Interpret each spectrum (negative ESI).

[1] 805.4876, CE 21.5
> 40 %: m/z 805.487 [C41H74O13P- (precursor)]
≤ 10 %: m/z 80.026 [C5H4O-•] 95.964 179.067 241.011 [C6H10O8P-] 279.234 324.793 363.195 [C17H32O6P-] 525.246 [C23H42O11P-]
Result: The ion is C41H74O13P-. Retention time: 10.7 min.

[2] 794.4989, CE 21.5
> 40 %: m/z 277.217 [C18H29O2-] 734.478 [C41H69NO8P- (C2H4O2 lost)]
10–40 %: m/z 249.186 [C16H25O2-] 474.263 [C23H41NO7P-]
≤ 10 %: m/z 142.825 156.092 198.941 357.737 426.679 634.969
Result: [M+HCOO]- of PC 16:3_18:3, C42H72NO8P (rule-based lipid annotation). Chain lengths come from the fragments; sn-positions and double-bond positions are open. Retention time: 8.8 min.

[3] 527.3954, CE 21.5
> 40 %: m/z 125.096 243.124 [C12H19O5-] 261.135 [C12H21O6-] 283.264 [C18H35O2-] 527.395 [C30H55O7- (precursor)]
10–40 %: m/z 187.097 [C9H15O4-]
≤ 10 %: m/z 169.086 283.296
Result: The ion is C30H55O7-. Class: Glycerolipids. Retention time: 8.9 min.

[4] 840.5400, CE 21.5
> 40 %: m/z 279.233 [C18H31O2-] 293.213 [C18H29O3-] 780.518 [C43H75NO9P- (C2H4O2 lost)]
10–40 %: m/z 277.217 [C18H29O2-] 307.228 [C19H31O3-] 794.532 [C44H77NO9P- (CH2O2 lost)]
≤ 10 %: m/z 99.867 130.030 147.892 159.909 295.227 401.705 504.303 613.132 740.480 828.710
Result: The ion is C45H79NO11P-. Retention time: 8.6 min.

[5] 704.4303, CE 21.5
> 40 %: m/z 277.217 [C18H29O2-]
10–40 %: m/z 247.170 [C16H23O2-] 704.430 [C39H63NO8P- (precursor)]
≤ 10 %: m/z 203.180 [C15H23-] 444.216 [C21H35NO7P-]
Result: Level 3: PE 16:4_18:3 | C39H64NO8P | [M-H]-. Double-bond positions are not determined. Retention time: 8.7 min.

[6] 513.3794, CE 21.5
> 40 %: m/z 111.080 229.108 [C11H17O5-] 247.118 [C11H19O6-] 283.264 [C18H35O2-] 513.380 [C29H53O7- (precursor)]
10–40 %: m/z 173.081 [C8H13O4-]
≤ 10 %: m/z 141.028 472.096 482.984
Result: The ion is C29H53O7-. Class: Glycerolipids. Retention time: 8.5 min.

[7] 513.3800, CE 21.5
> 40 %: m/z 125.096 243.124 [C12H19O5-] 261.135 [C12H21O6-] 269.248 [C17H33O2-] 513.381 [C29H53O7- (precursor)]
10–40 %: m/z 187.097 [C9H15O4-] 255.231 257.139 [C13H21O5-]
≤ 10 %: m/z 164.816 373.174
Result: The ion is C29H53O7-. Retention time: 7.8 min.

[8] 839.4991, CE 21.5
> 40 %: m/z 839.500 [C45H75O12S- (precursor)]
≤ 10 %: m/z 61.987 112.984 225.007 [C6H9O7S-] 327.357 668.796 834.024
Result: SQDG 36:5, C45H76O12S, [M-H]-; sulfoquinovosyldiacylglycerol by its class-specific fragments. Only the total of carbons and double bonds is known. Retention time: 10.2 min.

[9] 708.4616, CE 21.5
> 40 %: m/z 251.201 [C16H27O2-] 277.217 [C18H29O2-] 279.233 [C18H31O2-] 708.461 [C39H67NO8P- (precursor)]
10–40 %: m/z 249.186 [C16H25O2-]
≤ 10 %: m/z 140.011 [C2H7NO4P-] 196.038 277.248 389.264 446.230 448.246 630.529 677.805
Result: Lipid: PE 34:5 (C39H68NO8P, [M-H]-). Only the total of carbons and double bonds is known. Retention time: 10.1 min.

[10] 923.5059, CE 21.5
> 40 %: m/z 152.995 [C3H6O5P-] 433.236 [C21H38O7P-] 923.505 [C45H81O15P2- (precursor)]
≤ 10 %: m/z 171.005 256.871 374.194 469.238 [C31H33O4-] 489.257 569.221 643.268
Result: DLCL 36:4, CCCCCC=CC=CCCCCCCCCC(=O)OCC(O)COP(=O)(O)OCC(O)COP(=O)(O)OCC(O)COC(=O)CCCCCCCCC=CC=CCCCCC or a close isomer (C45H82O15P2, [M-H]-). Retention time: 8.4 min.
Structure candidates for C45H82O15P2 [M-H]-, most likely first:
- 33% DLCL 36:4, CCCCCC=CC=CCCCCCCCCC(=O)OCC(O)COP(=O)(O)OCC(O)COP(=O)(O)OCC(O)COC(=O)CCCCCCCCC=CC=CCCCCC
- 67% none of these

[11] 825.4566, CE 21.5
> 40 %: m/z 825.456 [C43H70O13P- (precursor)]
≤ 10 %: m/z 107.072 [C4H11O3-] 241.011 [C6H10O8P-] 247.170 [C16H23O2-] 279.233 [C18H31O2-] 334.882 383.163 [C19H28O6P-] 401.176 [C26H25O4-] 545.217
Result: phosphatidylinositol; PI 16:4_18:2; C43H71O13P; [M-H]-. Retention time: 8.4 min.

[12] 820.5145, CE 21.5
> 40 %: m/z 275.203 277.218 [C18H29O2-] 760.492 [C43H71NO8P- (C2H4O2 lost)]
≤ 10 %: m/z 502.295 [C25H45NO7P-]
Result: C45H75NO10P-; most likely C44H74NO8P as [M+HCOO]-. No structure assigned. Retention time: 9.5 min.

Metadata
Source: Solanum lycopersicum
MS platform: Thermo Q Exactive Plus Orbitrap
Preparation in this study: Roots ground in liquid nitrogen, extracted with isopropanol/chloroform/water plus EquiSPLASH standard; C30 reversed-phase UHPLC, Q Exactive Plus, data-dependent MS/MS, positive and negative mode.
Material: roots
Method: C30 reversed phase, negative mode
Strain: Moneymaker
Extract: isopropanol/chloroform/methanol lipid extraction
Treatment: hypoxia (48 h waterlogging)
Study: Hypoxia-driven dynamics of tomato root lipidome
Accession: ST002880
